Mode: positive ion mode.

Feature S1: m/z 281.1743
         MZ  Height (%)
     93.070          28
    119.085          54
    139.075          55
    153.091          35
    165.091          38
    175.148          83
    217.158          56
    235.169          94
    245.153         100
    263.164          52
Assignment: Ion C16H25O4+, likely [M+H]+ of C16H24O4; structure open. Estimated probability 0.97. Retention time: 307 s.
Ranked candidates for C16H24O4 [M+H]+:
CC1CCCC=CC2CC(O)CC2C(O)C=CC(=O)O1, p=0.24
CC12CCC3C(C)(C(=O)O)CCCC3(C)C1CC(=O)O2, p=0.03
something else, p=0.73
Peaks:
m/z 93.070 C7H9+ (C9H16O4 lost)
m/z 119.085 C9H11+ (C7H14O4 lost)
m/z 139.075 C8H11O2+ (C8H14O2 lost)
m/z 153.091 C9H13O2+ (C7H12O2 lost)
m/z 165.091 C10H13O2+ (C6H12O2 lost)
m/z 175.148 C13H19+ (C3H6O4 lost)
m/z 217.158 C15H21O+ (CH2O2 + H2O lost)
m/z 235.169 C15H23O2+ (CH2O2 lost)
m/z 245.153 C16H21O2+ (2 H2O lost)
m/z 263.164 C16H23O3+ (H2O lost)

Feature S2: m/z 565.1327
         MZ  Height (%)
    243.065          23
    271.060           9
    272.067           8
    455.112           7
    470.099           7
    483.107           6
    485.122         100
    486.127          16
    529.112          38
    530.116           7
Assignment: Ion C29H25O12+, likely [M+H]+ of C29H24O12; structure open. Estimated probability 0.99. Retention time: 307 s.
Ranked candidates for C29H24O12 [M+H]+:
COc1cc(O)c(C(=O)O)c(-c2c(C)cc(O)c(O)c2-c2c(O)c(O)cc(C)c2-c2cc(O)cc(O)c2C(=O)O)c1 (in silico), p=0.13
something else, p=0.87
Peaks:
m/z 243.065 C14H11O4+
m/z 271.060 C15H11O5+
m/z 455.112 C27H19O7+ (C2H6O5 lost)
m/z 483.107 C28H19O8+ (CH6O4 lost)
m/z 485.122 C28H21O8+ (CH4O4 lost)
m/z 529.112 C29H21O10+ (2 H2O lost)

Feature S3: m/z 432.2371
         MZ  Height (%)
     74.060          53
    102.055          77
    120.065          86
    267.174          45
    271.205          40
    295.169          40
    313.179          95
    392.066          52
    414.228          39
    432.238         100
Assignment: Composition C24H34NO6+; not identified further. Estimated probability 0.99. Retention time: 308 s.
Peaks:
m/z 74.060 C3H8NO+
m/z 102.055 C4H8NO2+
m/z 120.065 C4H10NO3+
m/z 267.174 C19H23O+ (C5H11NO5 lost)
m/z 271.205 C19H27O+ (C5H7NO5 lost)
m/z 295.169 C20H23O2+ (C4H11NO4 lost)
m/z 313.179 C20H25O3+ (C4H9NO3 lost)
m/z 414.228 C24H32NO5+ (H2O lost)
m/z 432.238 C24H34NO6+ (precursor)

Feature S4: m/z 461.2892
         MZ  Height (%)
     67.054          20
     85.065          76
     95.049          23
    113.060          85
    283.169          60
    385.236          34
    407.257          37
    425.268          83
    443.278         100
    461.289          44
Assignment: Composition C27H41O6+; not identified further. Estimated probability 1.00. Retention time: 309 s.
Peaks:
m/z 67.054 C5H7+
m/z 85.065 C5H9O+
m/z 95.049 C6H7O+
m/z 113.060 C6H9O2+
m/z 283.169 C19H23O2+ (C8H18O4 lost)
m/z 385.236 C24H33O4+ (C3H8O2 lost)
m/z 407.257 C27H35O3+ (3 H2O lost)
m/z 425.268 C27H37O4+ (2 H2O lost)
m/z 443.278 C27H39O5+ (H2O lost)
m/z 461.289 C27H41O6+ (precursor)

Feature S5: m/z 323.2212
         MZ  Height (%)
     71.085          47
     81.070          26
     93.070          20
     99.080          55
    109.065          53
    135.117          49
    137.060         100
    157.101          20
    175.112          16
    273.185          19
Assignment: Composition C19H31O4+; not identified further. Estimated probability 0.99. Retention time: 309 s.
Peaks:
m/z 71.085 C5H11+
m/z 81.070 C6H9+
m/z 93.070 C7H9+
m/z 99.080 C6H11O+
m/z 109.065 C7H9O+
m/z 135.117 C10H15+ (C9H16O4 lost)
m/z 137.060 C8H9O2+ (C11H22O2 lost)
m/z 157.101 C12H13+ (C7H18O4 lost)
m/z 175.112 C12H15O+ (C7H16O3 lost)
m/z 273.185 C18H25O2+ (CH6O2 lost)

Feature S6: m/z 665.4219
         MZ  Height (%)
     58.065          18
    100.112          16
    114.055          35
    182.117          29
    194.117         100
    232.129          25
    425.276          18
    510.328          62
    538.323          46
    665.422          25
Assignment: Ion C33H57N6O8+, likely [M+H]+ of C33H56N6O8; structure open. Estimated probability 0.97. Retention time: 310 s.
Peaks:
m/z 58.065 C3H8N+
m/z 100.112 C6H14N+
m/z 114.055 C5H8NO2+
m/z 182.117 C10H16NO2+
m/z 194.117 C11H16NO2+
m/z 232.129 C9H18N3O4+
m/z 425.276 C21H37N4O5+
m/z 510.328 C25H44N5O6+ (C8H13NO2 lost)
m/z 538.323 C26H44N5O7+ (C7H13NO lost)
m/z 665.422 C33H57N6O8+ (precursor)

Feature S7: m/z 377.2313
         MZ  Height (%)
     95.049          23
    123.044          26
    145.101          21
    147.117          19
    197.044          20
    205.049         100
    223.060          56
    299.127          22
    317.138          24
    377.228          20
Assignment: Composition C22H33O5+; not identified further. Estimated probability 1.00. Retention time: 310 s.
Peaks:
m/z 95.049 C6H7O+
m/z 123.044 C7H7O2+
m/z 145.101 C11H13+
m/z 147.117 C11H15+
m/z 197.044 C9H9O5+ (C13H24 lost)
m/z 205.049 C11H9O4+ (C11H24O lost)
m/z 223.060 C11H11O5+ (C11H22 lost)
m/z 377.228 C22H33O5+ (precursor)

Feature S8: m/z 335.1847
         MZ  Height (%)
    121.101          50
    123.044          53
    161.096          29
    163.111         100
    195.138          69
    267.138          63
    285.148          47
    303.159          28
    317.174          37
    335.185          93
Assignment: Composition C19H27O5+; not identified further. Estimated probability 1.00. Retention time: 310 s.
Peaks:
m/z 121.101 C9H13+
m/z 123.044 C7H7O2+
m/z 161.096 C11H13O+ (C8H14O4 lost)
m/z 163.111 C11H15O+ (C8H12O4 lost)
m/z 195.138 C12H19O2+ (C7H8O3 lost)
m/z 267.138 C18H19O2+ (CH8O3 lost)
m/z 285.148 C18H21O3+ (CH6O2 lost)
m/z 303.159 C18H23O4+ (CH4O lost)
m/z 317.174 C19H25O4+ (H2O lost)
m/z 335.185 C19H27O5+ (precursor)

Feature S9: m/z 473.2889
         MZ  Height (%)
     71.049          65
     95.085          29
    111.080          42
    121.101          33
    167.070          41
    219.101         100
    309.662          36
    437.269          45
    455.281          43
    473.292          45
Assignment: Composition C28H41O6+; not identified further. Estimated probability 0.99. Retention time: 311 s.
Peaks:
m/z 71.049 C4H7O+
m/z 95.085 C7H11+
m/z 111.080 C7H11O+
m/z 121.101 C9H13+
m/z 167.070 C9H11O3+
m/z 219.101 C13H15O3+
m/z 437.269 C28H37O4+ (2 H2O lost)
m/z 473.292 C28H41O6+ (precursor)

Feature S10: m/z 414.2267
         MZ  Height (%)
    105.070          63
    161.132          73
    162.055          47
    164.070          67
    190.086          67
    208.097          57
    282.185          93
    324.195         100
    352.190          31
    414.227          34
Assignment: Composition C24H32NO5+; not identified further. Estimated probability 0.99. Retention time: 311 s.
Peaks:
m/z 105.070 C8H9+
m/z 161.132 C12H17+
m/z 162.055 C9H8NO2+
m/z 164.070 C9H10NO2+
m/z 190.086 C11H12NO2+
m/z 208.097 C11H14NO3+
m/z 282.185 C19H24NO+ (C5H8O4 lost)
m/z 324.195 C21H26NO2+ (C3H6O3 lost)
m/z 352.190 C22H26NO3+ (C2H6O2 lost)
m/z 414.227 C24H32NO5+ (precursor)

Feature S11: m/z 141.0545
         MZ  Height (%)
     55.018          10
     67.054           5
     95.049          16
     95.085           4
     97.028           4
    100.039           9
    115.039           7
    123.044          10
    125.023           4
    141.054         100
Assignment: Ion C7H9O3+, likely [M+H]+ of C7H8O3; structure open. Estimated probability 0.93. Retention time: 311 s.
Peaks:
m/z 55.018 C3H3O+ (C4H6O2 lost)
m/z 67.054 C5H7+ (C2H2O3 lost)
m/z 95.049 C6H7O+ (CH2O2 lost)
m/z 97.028 C5H5O2+ (C2H4O lost)
m/z 115.039 C5H7O3+ (C2H2 lost)
m/z 123.044 C7H7O2+ (H2O lost)
m/z 125.023 C6H5O3+ (CH4 lost)
m/z 141.054 C7H9O3+ (precursor)

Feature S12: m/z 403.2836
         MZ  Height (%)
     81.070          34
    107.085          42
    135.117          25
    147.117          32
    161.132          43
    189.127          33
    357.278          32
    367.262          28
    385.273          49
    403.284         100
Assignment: Composition C25H39O4+; not identified further. Estimated probability 1.00. Retention time: 312 s.
Peaks:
m/z 81.070 C6H9+
m/z 107.085 C8H11+
m/z 135.117 C10H15+
m/z 147.117 C11H15+
m/z 161.132 C12H17+
m/z 189.127 C13H17O+
m/z 357.278 C24H37O2+ (CH2O2 lost)
m/z 367.262 C25H35O2+ (2 H2O lost)
m/z 385.273 C25H37O3+ (H2O lost)
m/z 403.284 C25H39O4+ (precursor)

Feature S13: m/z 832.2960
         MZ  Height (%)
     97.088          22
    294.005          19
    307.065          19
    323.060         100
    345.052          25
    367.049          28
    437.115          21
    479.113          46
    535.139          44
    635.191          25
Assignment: Unassigned. Retention time: 313 s.

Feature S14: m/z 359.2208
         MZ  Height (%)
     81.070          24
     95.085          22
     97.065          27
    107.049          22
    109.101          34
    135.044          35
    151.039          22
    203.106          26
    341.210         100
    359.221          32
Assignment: Composition C22H31O4+; not identified further. Estimated probability 1.00. Retention time: 313 s.
Peaks:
m/z 81.070 C6H9+
m/z 95.085 C7H11+
m/z 97.065 C6H9O+
m/z 107.049 C7H7O+
m/z 109.101 C8H13+
m/z 135.044 C8H7O2+
m/z 151.039 C8H7O3+
m/z 203.106 C13H15O2+ (C9H16O2 lost)
m/z 341.210 C22H29O3+ (H2O lost)
m/z 359.221 C22H31O4+ (precursor)

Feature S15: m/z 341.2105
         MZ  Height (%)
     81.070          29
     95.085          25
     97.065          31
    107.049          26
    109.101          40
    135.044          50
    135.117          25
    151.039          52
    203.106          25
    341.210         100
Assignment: Composition C22H29O3+; not identified further. Estimated probability 1.00. Retention time: 314 s.
Peaks:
m/z 81.070 C6H9+
m/z 95.085 C7H11+
m/z 97.065 C6H9O+
m/z 107.049 C7H7O+
m/z 109.101 C8H13+
m/z 135.044 C8H7O2+
m/z 135.117 C10H15+
m/z 151.039 C8H7O3+ (C14H22 lost)
m/z 203.106 C13H15O2+ (C9H14O lost)
m/z 341.210 C22H29O3+ (precursor)

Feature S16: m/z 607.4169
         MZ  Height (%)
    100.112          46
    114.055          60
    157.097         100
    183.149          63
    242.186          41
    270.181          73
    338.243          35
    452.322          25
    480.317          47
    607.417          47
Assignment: Ion C31H55N6O6+, likely [M+H]+ of C31H54N6O6; structure open. Estimated probability 0.99. Retention time: 314 s.
Peaks:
m/z 100.112 C6H14N+
m/z 114.055 C5H8NO2+
m/z 157.097 C7H13N2O2+
m/z 183.149 C10H19N2O+
m/z 242.186 C12H24N3O2+
m/z 270.181 C13H24N3O3+
m/z 338.243 C18H32N3O3+
m/z 452.322 C23H42N5O4+ (C8H13NO2 lost)
m/z 480.317 C24H42N5O5+ (C7H13NO lost)
m/z 607.417 C31H55N6O6+ (precursor)

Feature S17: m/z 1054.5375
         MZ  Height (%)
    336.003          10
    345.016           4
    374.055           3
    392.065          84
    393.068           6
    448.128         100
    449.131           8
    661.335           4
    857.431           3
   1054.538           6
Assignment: Unassigned. Retention time: 315 s.

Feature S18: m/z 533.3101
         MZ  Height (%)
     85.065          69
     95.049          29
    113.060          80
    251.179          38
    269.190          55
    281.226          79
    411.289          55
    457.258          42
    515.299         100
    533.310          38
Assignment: Composition C30H45O8+; not identified further. Estimated probability 0.99. Retention time: 315 s.
Peaks:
m/z 85.065 C5H9O+
m/z 95.049 C6H7O+
m/z 113.060 C6H9O2+
m/z 251.179 C19H23+
m/z 269.190 C19H25O+
m/z 281.226 C21H29+
m/z 411.289 C27H39O3+ (C3H6O5 lost)
m/z 457.258 C27H37O6+ (C3H8O2 lost)
m/z 515.299 C30H43O7+ (H2O lost)
m/z 533.310 C30H45O8+ (precursor)

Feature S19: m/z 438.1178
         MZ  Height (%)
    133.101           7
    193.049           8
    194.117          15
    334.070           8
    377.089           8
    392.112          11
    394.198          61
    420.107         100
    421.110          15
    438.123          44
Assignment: Ion C23H20NO8+, likely [M+H]+ of C23H19NO8; structure open. Estimated probability 0.92. Retention time: 316 s.
Peaks:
m/z 133.101 C10H13+
m/z 193.049 C10H9O4+
m/z 334.070 C19H12NO5+ (C4H8O3 lost)
m/z 392.112 C22H18NO6+ (CH2O2 lost)
m/z 420.107 C23H18NO7+ (H2O lost)

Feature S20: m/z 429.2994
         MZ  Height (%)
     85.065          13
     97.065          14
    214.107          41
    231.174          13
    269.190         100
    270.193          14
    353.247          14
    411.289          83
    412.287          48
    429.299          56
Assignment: Ion C27H41O4+, likely [M+H]+ of C27H40O4; structure open. Class: Steroids and steroid derivatives. Estimated probability 0.96. Retention time: 316 s.
Ranked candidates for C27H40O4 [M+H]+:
CC1C2C(CC3C4CCC5=CC(=O)CCC5(C)C4CCC32C)OC12CCC(C)(CO)O2 (in silico), p=0.06
CC1C2C(CC3C4CC=C5CC(=O)CCC5(C)C4CCC32C)OC12CCC(C)(O)CO2, p=0.04
CC(CCC1OC2CC3C4CCC5=CC(=O)CCC5(C)C4CCC3(C)C2C1C)C(=O)O, p=0.04
something else, p=0.86
Peaks:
m/z 85.065 C5H9O+
m/z 97.065 C6H9O+
m/z 231.174 C16H23O+ (C11H18O3 lost)
m/z 269.190 C19H25O+ (C8H16O3 lost)
m/z 353.247 C24H33O2+ (C3H8O2 lost)
m/z 411.289 C27H39O3+ (H2O lost)
m/z 429.299 C27H41O4+ (precursor)

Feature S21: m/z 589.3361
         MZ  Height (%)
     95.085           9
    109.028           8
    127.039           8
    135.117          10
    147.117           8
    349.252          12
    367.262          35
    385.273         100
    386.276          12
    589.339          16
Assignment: Ion C33H49O9+, likely [M+H]+ of C33H48O9; structure open. Estimated probability 0.91. Retention time: 316 s.
Peaks:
m/z 95.085 C7H11+
m/z 109.028 C6H5O2+
m/z 127.039 C6H7O3+
m/z 135.117 C10H15+
m/z 147.117 C11H15+
m/z 349.252 C25H33O+
m/z 367.262 C25H35O2+
m/z 385.273 C25H37O3+
m/z 589.339 C33H49O9+ (precursor)

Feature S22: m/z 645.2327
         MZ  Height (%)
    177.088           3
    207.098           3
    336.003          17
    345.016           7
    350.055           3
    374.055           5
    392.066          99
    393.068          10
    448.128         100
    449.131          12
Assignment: No annotation. Retention time: 317 s.

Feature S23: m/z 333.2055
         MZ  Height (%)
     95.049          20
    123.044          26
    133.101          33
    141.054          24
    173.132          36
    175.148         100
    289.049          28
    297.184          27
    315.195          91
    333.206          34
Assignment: Composition C20H29O4+; not identified further. Estimated probability 1.00. Retention time: 318 s.
Peaks:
m/z 95.049 C6H7O+
m/z 123.044 C7H7O2+
m/z 133.101 C10H13+
m/z 141.054 C7H9O3+ (C13H20O lost)
m/z 173.132 C13H17+ (C7H12O4 lost)
m/z 175.148 C13H19+ (C7H10O4 lost)
m/z 297.184 C20H25O2+ (2 H2O lost)
m/z 315.195 C20H27O3+ (H2O lost)
m/z 333.206 C20H29O4+ (precursor)

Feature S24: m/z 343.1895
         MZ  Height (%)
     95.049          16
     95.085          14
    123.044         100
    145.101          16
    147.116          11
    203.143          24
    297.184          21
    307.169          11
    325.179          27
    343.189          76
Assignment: Composition C21H27O4+; not identified further. Class: Prenol lipids. Estimated probability 1.00. Retention time: 318 s.
Peaks:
m/z 95.049 C6H7O+
m/z 95.085 C7H11+
m/z 123.044 C7H7O2+
m/z 145.101 C11H13+ (C10H14O4 lost)
m/z 147.116 C11H15+ (C10H12O4 lost)
m/z 203.143 C14H19O+ (C7H8O3 lost)
m/z 297.184 C20H25O2+ (CH2O2 lost)
m/z 307.169 C21H23O2+ (2 H2O lost)
m/z 325.179 C21H25O3+ (H2O lost)
m/z 343.189 C21H27O4+ (precursor)

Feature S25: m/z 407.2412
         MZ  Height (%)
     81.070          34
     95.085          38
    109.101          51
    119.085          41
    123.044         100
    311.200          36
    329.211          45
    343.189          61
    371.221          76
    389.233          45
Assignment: Unknown. Retention time: 318 s.

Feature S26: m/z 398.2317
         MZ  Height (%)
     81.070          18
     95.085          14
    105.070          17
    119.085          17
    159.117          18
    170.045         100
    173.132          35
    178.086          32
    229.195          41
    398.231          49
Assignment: Composition C24H32NO4+; not identified further. Estimated probability 1.00. Retention time: 319 s.
Peaks:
m/z 81.070 C6H9+
m/z 95.085 C7H11+
m/z 105.070 C8H9+
m/z 119.085 C9H11+
m/z 159.117 C12H15+
m/z 170.045 C7H8NO4+
m/z 173.132 C13H17+
m/z 178.086 C10H12NO2+
m/z 229.195 C17H25+ (C7H7NO4 lost)
m/z 398.231 C24H32NO4+ (precursor)

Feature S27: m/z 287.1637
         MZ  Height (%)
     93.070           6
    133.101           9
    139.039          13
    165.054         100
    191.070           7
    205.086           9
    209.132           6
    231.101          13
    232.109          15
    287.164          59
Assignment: Composition C18H23O3+; not identified further. Estimated probability 0.99. Retention time: 319 s.
Peaks:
m/z 93.070 C7H9+ (C11H14O3 lost)
m/z 133.101 C10H13+ (C8H10O3 lost)
m/z 139.039 C7H7O3+ (C11H16 lost)
m/z 165.054 C9H9O3+ (C9H14 lost)
m/z 191.070 C11H11O3+ (C7H12 lost)
m/z 205.086 C12H13O3+ (C6H10 lost)
m/z 209.132 C16H17+ (C2H6O3 lost)
m/z 231.101 C14H15O3+ (C4H8 lost)
m/z 232.109 C14H16O3+•
m/z 287.164 C18H23O3+ (precursor)

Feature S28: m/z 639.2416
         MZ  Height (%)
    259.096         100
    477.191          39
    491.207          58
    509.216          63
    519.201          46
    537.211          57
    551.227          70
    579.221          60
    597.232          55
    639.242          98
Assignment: Level 3: C34H38O12 | [M+H]+ | CC(=O)OC1(C)C(=O)C2=COC3(C=C2C(=C2C(=O)C(C)(OC(C)=O)C(=O)C4=COC5(CCCC(C)O5)CC42)C1=O)CCCC(C)O3 or isomer. Retention time: 320 s.
Peaks:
m/z 259.096 C15H15O4+
m/z 477.191 C28H29O7+ (C6H10O5 lost)
m/z 491.207 C29H31O7+ (C5H8O5 lost)
m/z 509.216 C29H33O8+ (C5H6O4 lost)
m/z 519.201 C30H31O8+ (C4H8O4 lost)
m/z 537.211 C30H33O9+ (C4H6O3 lost)
m/z 551.227 C31H35O9+ (C3H4O3 lost)
m/z 579.221 C32H35O10+ (C2H4O2 lost)
m/z 597.232 C32H37O11+ (C2H2O lost)
m/z 639.242 C34H39O12+ (precursor)

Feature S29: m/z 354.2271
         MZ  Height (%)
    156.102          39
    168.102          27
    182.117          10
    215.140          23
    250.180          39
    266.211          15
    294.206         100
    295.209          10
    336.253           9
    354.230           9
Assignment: Ion C19H32NO5+, likely [M+H]+ of C19H31NO5; structure open. Estimated probability 0.93. Retention time: 320 s.
Peaks:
m/z 156.102 C8H14NO2+ (C11H18O3 lost)
m/z 168.102 C9H14NO2+ (C10H18O3 lost)
m/z 182.117 C10H16NO2+ (C9H16O3 lost)
m/z 250.180 C15H24NO2+ (C4H8O3 lost)
m/z 266.211 C16H28NO2+ (C3H4O3 lost)
m/z 294.206 C17H28NO3+ (C2H4O2 lost)
m/z 354.230 C19H32NO5+ (precursor)

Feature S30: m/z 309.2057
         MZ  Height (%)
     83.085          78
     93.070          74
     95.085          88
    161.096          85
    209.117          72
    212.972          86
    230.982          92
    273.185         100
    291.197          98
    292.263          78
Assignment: Composition C18H29O4+; not identified further. Estimated probability 1.00. Retention time: 322 s.
Peaks:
m/z 83.085 C6H11+
m/z 93.070 C7H9+
m/z 95.085 C7H11+
m/z 161.096 C11H13O+ (C7H16O3 lost)
m/z 209.117 C12H17O3+ (C6H12O lost)
m/z 273.185 C18H25O2+ (2 H2O lost)

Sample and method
MS platform: Q Exactive
Preparation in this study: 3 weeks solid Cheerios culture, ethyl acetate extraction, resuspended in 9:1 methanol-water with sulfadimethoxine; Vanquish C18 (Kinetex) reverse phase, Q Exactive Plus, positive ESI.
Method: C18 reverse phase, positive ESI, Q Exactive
Run type: pooled QC
Study: Chemical and Genetic Fungal Diversity
MassIVE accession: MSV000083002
